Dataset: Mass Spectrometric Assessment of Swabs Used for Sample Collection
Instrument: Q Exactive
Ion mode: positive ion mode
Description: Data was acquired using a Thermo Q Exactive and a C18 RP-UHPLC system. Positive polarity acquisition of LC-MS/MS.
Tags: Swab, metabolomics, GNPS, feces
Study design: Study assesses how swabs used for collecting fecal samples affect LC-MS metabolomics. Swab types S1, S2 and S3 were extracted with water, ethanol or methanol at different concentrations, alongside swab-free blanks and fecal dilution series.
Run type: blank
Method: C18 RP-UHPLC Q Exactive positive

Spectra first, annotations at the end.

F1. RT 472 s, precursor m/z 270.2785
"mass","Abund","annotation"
"270.2796","999","C17H36NO+ (precursor)"
"158.1548","198","C9H20NO+"
"57.0703","138","C4H9+"
"71.0859","100","C5H11+"
"230.2372","25",""
"85.8651","20",""
F2. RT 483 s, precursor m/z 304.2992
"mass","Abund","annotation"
"304.2997","999","C21H38N+ (precursor)"
"80.0498","204","C5H6N+"
"90.9767","67",""
"182.1174","50",""
"64.0272","31",""
"79.9795","28",""
"55.9186","27",""
F3. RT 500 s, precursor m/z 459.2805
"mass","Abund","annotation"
"89.0599","999","C4H9O2+ (*CCOCCO)"
"133.0858","511","C6H13O3+ (*CCOCCOCCO)"
"291.3412","70",""
"50.0340","46",""
F4. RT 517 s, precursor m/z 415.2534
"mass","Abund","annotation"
"89.0598","999","C4H9O2+"
"133.0862","479","C6H13O3+"
"177.1122","112","C8H17O4+"
"261.0107","31",""
"250.2733","31",""
"120.0457","26",""
"81.9458","26",""
"63.9408","25",""
F5. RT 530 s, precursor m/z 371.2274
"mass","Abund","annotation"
"89.0599","999","C4H9O2+"
"133.0860","269","C6H13O3+"
"78.0371","69",""
"91.0573","59",""
"177.1124","42","C8H17O4+"
"249.0934","33",""
"85.9747","27",""
F6. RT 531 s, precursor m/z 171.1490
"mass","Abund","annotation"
"89.0711","999","C3H9N2O+ (C6H10 lost)"
"171.1496","956","C9H19N2O+ (precursor)"
"72.0447","665","C3H6NO+ (C6H13N lost)"
"148.9688","527",""
"121.9578","240",""
"147.9452","226",""
"130.9582","205",""
"83.0857","146","C6H11+ (C3H8N2O lost)"
"139.9677","87",""
"80.9316","75",""
"55.0548","48","C4H7+"
"166.9785","44",""
"148.9439","39",""
"129.9347","33",""
F7. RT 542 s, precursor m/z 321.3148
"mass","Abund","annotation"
"321.3145","999","C22H41O+ (precursor)"
"69.0702","625","C5H9+"
"83.0859","539","C6H11+"
"95.0856","520","C7H11+"
"97.1014","504","C7H13+"
"81.0702","499","C6H9+"
"303.3054","431","C22H39+ (H2O lost)"
"109.1014","329","C8H13+"
"57.0703","271","C4H9+"
"111.1169","176","C8H15+"
"55.0547","154","C4H7+"
"135.1168","145","C10H15+"
"67.0546","143","C5H7+"
"149.1326","113","C11H17+"

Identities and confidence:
F1 (270.2785): Likely formula C17H35NO ([M+H]+, ion C17H36NO+). (p = 0.97).
Structure candidates for C17H35NO [M+H]+, most likely first: 28% N,N-bis(2-ethylhexyl)formamide, CCCCC(CC)CN(C=O)CC(CC)CCCC; 6% N,N-dioctylformamide, CCCCCCCCN(C=O)CCCCCCCC; 4% N-octylnonanamide, CCCCCCCCNC(=O)CCCCCCCC; 62% something else
F2 (304.2992): Composition C21H38N+; not identified further.
F3 (459.2805): [M+H]+ of C20H42O11: decaethylene glycol, OCCOCCOCCOCCOCCOCCOCCOCCOCCOCCO.
Structure candidates for C20H42O11 [M+H]+, most likely first: 91% decaethylene glycol, OCCOCCOCCOCCOCCOCCOCCOCCOCCOCCO; 9% something else
F4 (415.2534): Nonaethylene glycol, OCCOCCOCCOCCOCCOCCOCCOCCOCCO or a close isomer (C18H38O10, [M+H]+). (p = 0.92).
Structure candidates for C18H38O10 [M+H]+, most likely first: 46% Nonaethylene glycol, OCCOCCOCCOCCOCCOCCOCCOCCOCCO; 54% something else
F5 (371.2274): Octaethylene glycol, OCCOCCOCCOCCOCCOCCOCCOCCO or a close isomer (C16H34O9, [M+H]+). Class: Organooxygen compounds. (p = 0.91).
Structure candidates for C16H34O9 [M+H]+, most likely first: 45% Octaethylene glycol, OCCOCCOCCOCCOCCOCCOCCOCCO; 55% something else
F6 (171.1490): Likely formula C9H18N2O ([M+H]+, ion C9H19N2O+). (p = 0.92).
Structure candidates for C9H18N2O [M+H]+, most likely first: 30% 3-Cyclohexyl-1,1-dimethylurea, CN(C)C(=O)NC1CCCCC1; 70% something else
F7 (321.3148): Composition C22H41O+; not identified further. (p = 1.00)
